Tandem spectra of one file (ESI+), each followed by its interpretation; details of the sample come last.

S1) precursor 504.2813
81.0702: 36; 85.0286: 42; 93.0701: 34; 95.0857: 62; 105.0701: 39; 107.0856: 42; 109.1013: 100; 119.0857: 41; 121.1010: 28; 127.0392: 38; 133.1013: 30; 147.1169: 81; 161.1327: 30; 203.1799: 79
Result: Likely formula C24H38O10 ([M+NH4]+, ion C24H42NO10+). Class: Prenol lipids. Eluted at 3.6 min.
Peak formulas, by exact mass: 203.1799 C15H23+; 161.1327 C12H17+; 147.1169 C11H15+; 133.1013 C10H13+; 127.0392 C6H7O3+; 121.1010 C9H13+; 119.0857 C9H11+; 109.1013 C8H13+; 107.0856 C8H11+; 105.0701 C8H9+; 95.0857 C7H11+; 93.0701 C7H9+; 85.0286 C4H5O2+; 81.0702 C6H9+

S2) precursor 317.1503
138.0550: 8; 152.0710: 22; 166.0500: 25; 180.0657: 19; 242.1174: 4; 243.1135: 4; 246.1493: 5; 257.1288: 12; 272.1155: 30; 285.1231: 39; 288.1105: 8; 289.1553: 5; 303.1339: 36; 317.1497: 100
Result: Likely formula C17H20N2O4 ([M+H]+, ion C17H21N2O4+). Eluted at 3.7 min.
Peak formulas, by exact mass: 317.1497 C17H21N2O4+ (precursor); 303.1339 C16H19N2O4+; 289.1553 C16H21N2O3+; 288.1105 C15H16N2O4+•; 285.1231 C16H17N2O3+; 272.1155 C15H16N2O3+•; 257.1288 C15H17N2O2+; 246.1493 C15H20NO2+; 243.1135 C14H15N2O2+; 242.1174 C15H16NO2+; 180.0657 C9H10NO3+; 166.0500 C8H8NO3+; 152.0710 C8H10NO2+; 138.0550 C7H8NO2+

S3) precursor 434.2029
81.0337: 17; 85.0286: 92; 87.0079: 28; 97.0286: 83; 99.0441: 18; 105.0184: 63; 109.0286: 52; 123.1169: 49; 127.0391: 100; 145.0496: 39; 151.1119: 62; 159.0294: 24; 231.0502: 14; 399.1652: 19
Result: Likely formula C19H28O10 ([M+NH4]+, ion C19H32NO10+). Eluted at 3.7 min.
Peak formulas, by exact mass: 399.1652 C19H27O9+; 231.0502 C9H11O7+; 159.0294 C6H7O5+; 151.1119 C10H15O+; 145.0496 C6H9O4+; 127.0391 C6H7O3+; 123.1169 C9H15+; 109.0286 C6H5O2+; 105.0184 C3H5O4+; 99.0441 C5H7O2+; 97.0286 C5H5O2+; 87.0079 C3H3O3+; 85.0286 C4H5O2+; 81.0337 C5H5O+

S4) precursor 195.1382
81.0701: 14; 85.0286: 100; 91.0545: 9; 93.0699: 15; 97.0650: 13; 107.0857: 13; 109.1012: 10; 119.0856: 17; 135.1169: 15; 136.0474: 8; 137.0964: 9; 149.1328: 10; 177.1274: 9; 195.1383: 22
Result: The ion is C12H19O2+. Eluted at 3.8 min.
Peak formulas, by exact mass: 195.1383 C12H19O2+ (precursor); 177.1274 C12H17O+; 149.1328 C11H17+; 137.0964 C9H13O+; 135.1169 C10H15+; 119.0856 C9H11+; 109.1012 C8H13+; 107.0857 C8H11+; 97.0650 C6H9O+; 93.0699 C7H9+; 91.0545 C7H7+; 85.0286 C4H5O2+; 81.0701 C6H9+

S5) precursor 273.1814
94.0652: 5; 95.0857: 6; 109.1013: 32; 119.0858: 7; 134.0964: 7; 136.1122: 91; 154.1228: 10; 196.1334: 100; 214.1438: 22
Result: Likely formula C13H21NO4 ([M+NH4]+, ion C13H25N2O4+). Eluted at 3.8 min.
Peak formulas, by exact mass: 214.1438 C11H20NO3+; 196.1334 C11H18NO2+; 154.1228 C9H16NO+; 136.1122 C9H14N+; 134.0964 C9H12N+; 119.0858 C9H11+; 109.1013 C8H13+; 95.0857 C7H11+; 94.0652 C6H8N+

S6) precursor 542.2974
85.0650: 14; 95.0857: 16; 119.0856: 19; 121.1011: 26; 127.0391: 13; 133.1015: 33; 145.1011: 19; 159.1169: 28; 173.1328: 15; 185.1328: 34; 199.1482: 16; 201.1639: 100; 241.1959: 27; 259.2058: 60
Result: Likely formula C27H40O10 ([M+NH4]+, ion C27H44NO10+). Eluted at 4.0 min.
Peak formulas, by exact mass: 259.2058 C18H27O+; 241.1959 C18H25+; 201.1639 C15H21+; 199.1482 C15H19+; 185.1328 C14H17+; 173.1328 C13H17+; 159.1169 C12H15+; 145.1011 C11H13+; 133.1015 C10H13+; 127.0391 C6H7O3+; 121.1011 C9H13+; 119.0856 C9H11+; 95.0857 C7H11+; 85.0650 C5H9O+

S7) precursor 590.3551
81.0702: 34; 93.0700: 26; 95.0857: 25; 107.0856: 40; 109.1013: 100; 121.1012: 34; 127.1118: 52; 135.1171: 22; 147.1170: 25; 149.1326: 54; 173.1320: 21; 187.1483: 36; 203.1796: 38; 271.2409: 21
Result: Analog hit: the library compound | C=C1C(OC2OC(CO)C(O)C(O)C2O)CC2C(C)(C)C(O)CCC2(C)C1CCC(C)=CCOC(=O)CC(=O)O | [M+NH4]+ | delta +2.0157 | +H2. That gives C29H48O11 ([M+NH4]+). Treat the relationship as a lead only. Eluted at 4.0 min.
Peak formulas, by exact mass: 203.1796 C15H23+; 187.1483 C14H19+; 173.1320 C13H17+; 149.1326 C11H17+; 147.1170 C11H15+; 135.1171 C10H15+; 121.1012 C9H13+; 109.1013 C8H13+; 107.0856 C8H11+; 95.0857 C7H11+; 93.0700 C7H9+; 81.0702 C6H9+

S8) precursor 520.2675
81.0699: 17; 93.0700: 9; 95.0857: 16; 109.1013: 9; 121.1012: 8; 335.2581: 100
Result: The ion is C24H43NO9P+. Class: Glycerophospholipids. Eluted at 4.7 min.
Peak formulas, by exact mass: 335.2581 C21H35O3+; 121.1012 C9H13+; 109.1013 C8H13+; 95.0857 C7H11+; 93.0700 C7H9+; 81.0699 C6H9+

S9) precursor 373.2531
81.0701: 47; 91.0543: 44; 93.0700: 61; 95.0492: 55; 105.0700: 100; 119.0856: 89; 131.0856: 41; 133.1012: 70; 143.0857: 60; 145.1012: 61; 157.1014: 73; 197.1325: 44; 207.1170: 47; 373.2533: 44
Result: Ion formula probably C27H33O+. Another ion of the same compound would help confirm this. Eluted at 5.1 min.
Peak formulas, by exact mass: 373.2533 C27H33O+ (precursor); 207.1170 C16H15+; 197.1325 C15H17+; 157.1014 C12H13+; 145.1012 C11H13+; 143.0857 C11H11+; 133.1012 C10H13+; 131.0856 C10H11+; 119.0856 C9H11+; 105.0700 C8H9+; 95.0492 C6H7O+; 93.0700 C7H9+; 91.0543 C7H7+; 81.0701 C6H9+

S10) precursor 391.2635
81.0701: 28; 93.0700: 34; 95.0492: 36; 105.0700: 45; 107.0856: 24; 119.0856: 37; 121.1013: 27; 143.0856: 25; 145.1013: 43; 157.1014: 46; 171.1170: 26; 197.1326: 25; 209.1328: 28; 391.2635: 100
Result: Ion formula probably C27H35O2+. Eluted at 5.1 min.
Peak formulas, by exact mass: 391.2635 C27H35O2+ (precursor); 209.1328 C16H17+; 197.1326 C15H17+; 171.1170 C13H15+; 157.1014 C12H13+; 145.1013 C11H13+; 143.0856 C11H11+; 121.1013 C9H13+; 119.0856 C9H11+; 107.0856 C8H11+; 105.0700 C8H9+; 95.0492 C6H7O+; 93.0700 C7H9+; 81.0701 C6H9+

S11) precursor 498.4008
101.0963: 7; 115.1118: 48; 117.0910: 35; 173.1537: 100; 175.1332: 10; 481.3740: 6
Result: Likely formula C25H52O8 ([M+NH4]+, ion C25H56NO8+). Class: Organooxygen compounds. Eluted at 5.2 min.
Peak formulas, by exact mass: 481.3740 C25H53O8+; 175.1332 C9H19O3+; 173.1537 C10H21O2+; 117.0910 C6H13O2+; 115.1118 C7H15O+; 101.0963 C6H13O+
Ranked candidates for C25H52O8 [M+NH4]+: CCCCOCC(C)OCC(C)OCC(C)OCC(C)OCC(C)OCC(C)OCC(C)O 30%; CC(C)COC(C)COC(C)COC(C)COC(C)COC(C)COC(C)COC(C)CO 8%; CCC(C)OCC(C)OCC(C)OCC(C)OCC(C)OCC(C)OCC(C)OCC(C)O 6%; CCCCOC(C)COC(C)COC(C)COC(C)COC(C)COC(C)COC(C)CO 6%; something else 50%

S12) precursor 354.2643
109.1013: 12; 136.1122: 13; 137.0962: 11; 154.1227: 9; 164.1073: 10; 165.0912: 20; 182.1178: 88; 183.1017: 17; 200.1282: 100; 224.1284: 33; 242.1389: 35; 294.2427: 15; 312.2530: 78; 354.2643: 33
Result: The ion is C20H36NO4+. Eluted at 5.2 min.
Peak formulas, by exact mass: 354.2643 C20H36NO4+ (precursor); 312.2530 C18H34NO3+; 294.2427 C18H32NO2+; 242.1389 C12H20NO4+; 224.1284 C12H18NO3+; 200.1282 C10H18NO3+; 183.1017 C10H15O3+; 182.1178 C10H16NO2+; 165.0912 C10H13O2+; 164.1073 C10H14NO+; 154.1227 C9H16NO+; 137.0962 C9H13O+; 136.1122 C9H14N+; 109.1013 C8H13+

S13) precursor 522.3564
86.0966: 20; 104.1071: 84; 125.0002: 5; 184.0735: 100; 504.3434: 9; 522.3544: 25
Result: [M+H]+ of LPC 18:1, C26H52NO7P (rule-based lipid annotation). Eluted at 5.2 min.
Peak formulas, by exact mass: 522.3544 C26H53NO7P+ (precursor); 504.3434 C26H51NO6P+; 184.0735 C5H15NO4P+; 125.0002 C2H6O4P+; 104.1071 C5H14NO+; 86.0966 C5H12N+

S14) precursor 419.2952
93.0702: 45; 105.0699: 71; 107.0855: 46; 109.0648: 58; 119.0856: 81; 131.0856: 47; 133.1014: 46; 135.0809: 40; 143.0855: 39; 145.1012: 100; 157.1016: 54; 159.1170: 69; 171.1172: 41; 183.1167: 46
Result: Ion formula probably C29H39O2+. Eluted at 5.2 min.
Peak formulas, by exact mass: 183.1167 C14H15+; 171.1172 C13H15+; 159.1170 C12H15+; 157.1016 C12H13+; 145.1012 C11H13+; 143.0855 C11H11+; 135.0809 C9H11O+; 133.1014 C10H13+; 131.0856 C10H11+; 119.0856 C9H11+; 109.0648 C7H9O+; 107.0855 C8H11+; 105.0699 C8H9+; 93.0702 C7H9+

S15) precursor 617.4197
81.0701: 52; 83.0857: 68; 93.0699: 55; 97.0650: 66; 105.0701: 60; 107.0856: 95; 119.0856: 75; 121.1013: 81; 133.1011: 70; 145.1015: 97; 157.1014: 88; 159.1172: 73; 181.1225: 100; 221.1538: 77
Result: Ion formula probably C40H57O5+. Eluted at 5.3 min.
Peak formulas, by exact mass: 221.1538 C14H21O2+; 181.1225 C11H17O2+; 159.1172 C12H15+; 157.1014 C12H13+; 145.1015 C11H13+; 133.1011 C10H13+; 121.1013 C9H13+; 119.0856 C9H11+; 107.0856 C8H11+; 105.0701 C8H9+; 97.0650 C6H9O+; 93.0699 C7H9+; 83.0857 C6H11+; 81.0701 C6H9+

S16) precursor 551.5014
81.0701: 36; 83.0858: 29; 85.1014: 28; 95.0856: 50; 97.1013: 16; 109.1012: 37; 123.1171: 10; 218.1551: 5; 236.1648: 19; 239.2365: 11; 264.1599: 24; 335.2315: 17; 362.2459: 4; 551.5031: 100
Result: The ion is C35H67O4+. Class: Glycerolipids. Eluted at 5.4 min.
Peak formulas, by exact mass: 551.5031 C35H67O4+ (precursor); 239.2365 C16H31O+; 123.1171 C9H15+; 109.1012 C8H13+; 97.1013 C7H13+; 95.0856 C7H11+; 85.1014 C6H13+; 83.0858 C6H11+; 81.0701 C6H9+

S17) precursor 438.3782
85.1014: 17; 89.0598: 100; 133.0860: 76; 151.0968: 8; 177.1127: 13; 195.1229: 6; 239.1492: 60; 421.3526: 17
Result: Likely formula C23H48O6 ([M+NH4]+, ion C23H52NO6+). Class: Organooxygen compounds. Eluted at 5.5 min.
Peak formulas, by exact mass: 421.3526 C23H49O6+; 239.1492 C10H23O6+; 195.1229 C8H19O5+; 151.0968 C6H15O4+; 85.1014 C6H13+
Ranked candidates for C23H48O6 [M+NH4]+: 2-[2-[2-[2-(2-tridecoxyethoxy)ethoxy]ethoxy]ethoxy]ethanol, CCCCCCCCCCCCCOCCOCCOCCOCCOCCO 30%; something else 70%

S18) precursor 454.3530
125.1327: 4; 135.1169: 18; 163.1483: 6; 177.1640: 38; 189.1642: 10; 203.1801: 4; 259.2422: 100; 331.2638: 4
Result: The ion is C26H48NO5+. Eluted at 5.7 min.
Peak formulas, by exact mass: 259.2422 C19H31+; 203.1801 C15H23+; 189.1642 C14H21+; 177.1640 C13H21+; 163.1483 C12H19+; 135.1169 C10H15+; 125.1327 C9H17+

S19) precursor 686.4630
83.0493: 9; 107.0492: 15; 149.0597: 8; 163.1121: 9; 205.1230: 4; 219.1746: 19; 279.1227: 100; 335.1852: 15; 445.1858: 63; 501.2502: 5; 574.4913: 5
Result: Likely formula C40H60O8 ([M+NH4]+, ion C40H64NO8+). Class: Benzene and substituted derivatives. Eluted at 5.7 min.
Peak formulas, by exact mass: 501.2502 C28H37O8+; 445.1858 C24H29O8+; 335.1852 C19H27O5+; 279.1227 C15H19O5+; 219.1746 C15H23O+; 205.1230 C13H17O2+; 163.1121 C11H15O+; 149.0597 C9H9O2+; 107.0492 C7H7O+; 83.0493 C5H7O+
Ranked candidates for C40H60O8 [M+NH4]+: CC(C)(C)c1cc(CCC(=O)OCC2(COC(=O)CCc3cc(C(C)(C)C)c(O)c(C(C)(C)C)c3)COCOC2)cc(C(C)(C)C)c1O (in silico) 19%; CC(COC=O)(COC(=O)CCc1cc(C(C)(C)C)c(O)c(C(C)(C)C)c1)COC(=O)CCc1cc(C(C)(C)C)c(O)c(C(C)(C)C)c1 5%; something else 76%

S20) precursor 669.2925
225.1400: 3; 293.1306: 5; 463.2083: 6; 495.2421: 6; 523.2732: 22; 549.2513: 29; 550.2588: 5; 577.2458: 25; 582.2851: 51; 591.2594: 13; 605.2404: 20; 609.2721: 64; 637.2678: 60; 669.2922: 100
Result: Likely formula C37H40N4O8 ([M+H]+, ion C37H41N4O8+). Class: Tetrapyrroles and derivatives. Eluted at 5.7 min.
Peak formulas, by exact mass: 669.2922 C37H41N4O8+ (precursor); 637.2678 C36H37N4O7+; 609.2721 C35H37N4O6+; 605.2404 C35H33N4O6+; 591.2594 C35H35N4O5+; 582.2851 C36H40NO6+; 577.2458 C34H33N4O5+; 550.2588 C35H36NO5+; 549.2513 C33H33N4O4+; 523.2732 C34H37NO4+•; 495.2421 C35H31N2O+; 463.2083 C23H31N2O8+
Ranked candidates for C37H40N4O8 [M+H]+: CCc1c(C)c2cc3[nH]c(cc4nc(c(C(=O)C(=O)OC)c5nc(cc1[nH]2)C(C)=C5C(=O)OC)C(CCC(=O)OC)C4C)c(C)c3C(C)=O (in silico) 11%; something else 89%

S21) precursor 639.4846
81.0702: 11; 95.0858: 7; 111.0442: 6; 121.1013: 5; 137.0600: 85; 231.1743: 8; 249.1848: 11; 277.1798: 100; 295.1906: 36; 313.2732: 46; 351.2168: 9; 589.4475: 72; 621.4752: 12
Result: The ion is C37H67O8+. Another ion of the same compound would help confirm this. Eluted at 6.2 min.
Peak formulas, by exact mass: 621.4752 C37H65O7+; 589.4475 C36H61O6+; 351.2168 C20H31O5+; 313.2732 C19H37O3+; 295.1906 C17H27O4+; 277.1798 C17H25O3+; 249.1848 C16H25O2+; 231.1743 C16H23O+; 137.0600 C8H9O2+; 121.1013 C9H13+; 111.0442 C6H7O2+; 95.0858 C7H11+; 81.0702 C6H9+

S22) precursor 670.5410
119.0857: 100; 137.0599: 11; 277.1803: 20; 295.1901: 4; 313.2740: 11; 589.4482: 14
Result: Formula C42H68O5 ([M+NH4]+), rings plus double bonds: 9. No structure assigned. Eluted at 6.2 min.
Peak formulas, by exact mass: 313.2740 C19H37O3+; 295.1901 C17H27O4+; 277.1803 C17H25O3+; 137.0599 C8H9O2+; 119.0857 C9H11+

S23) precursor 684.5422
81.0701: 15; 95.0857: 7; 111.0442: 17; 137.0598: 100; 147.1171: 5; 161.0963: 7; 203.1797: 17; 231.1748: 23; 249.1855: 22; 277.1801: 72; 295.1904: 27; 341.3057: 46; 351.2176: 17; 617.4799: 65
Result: Likely formula C39H70O8 ([M+NH4]+, ion C39H74NO8+). Eluted at 6.6 min.
Peak formulas, by exact mass: 617.4799 C38H65O6+; 351.2176 C20H31O5+; 341.3057 C21H41O3+; 295.1904 C17H27O4+; 277.1801 C17H25O3+; 249.1855 C16H25O2+; 231.1748 C16H23O+; 203.1797 C15H23+; 161.0963 C11H13O+; 147.1171 C11H15+; 137.0598 C8H9O2+; 111.0442 C6H7O2+; 95.0857 C7H11+; 81.0701 C6H9+

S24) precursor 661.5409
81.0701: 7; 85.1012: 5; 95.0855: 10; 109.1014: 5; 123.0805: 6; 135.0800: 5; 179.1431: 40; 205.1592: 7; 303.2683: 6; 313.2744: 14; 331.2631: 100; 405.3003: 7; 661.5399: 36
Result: Formula only (level 4): ion C41H73O6+; adduct uncertain. Eluted at 6.9 min.
Peak formulas, by exact mass: 661.5399 C41H73O6+ (precursor); 405.3003 C25H41O4+; 331.2631 C22H35O2+; 313.2744 C19H37O3+; 303.2683 C21H35O+; 205.1592 C14H21O+; 179.1431 C12H19O+; 135.0800 C9H11O+; 123.0805 C8H11O+; 109.1014 C8H13+; 95.0855 C7H11+; 85.1012 C6H13+; 81.0701 C6H9+

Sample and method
Source: Cucumis melo (melon)
Instrument: Q Exactive
Time: 5 days
Material: leaves
Treatment: Bacillus subtilis triple mutant alone
Dataset: bacterized leaves
Keywords: Leaves changes after bacterization
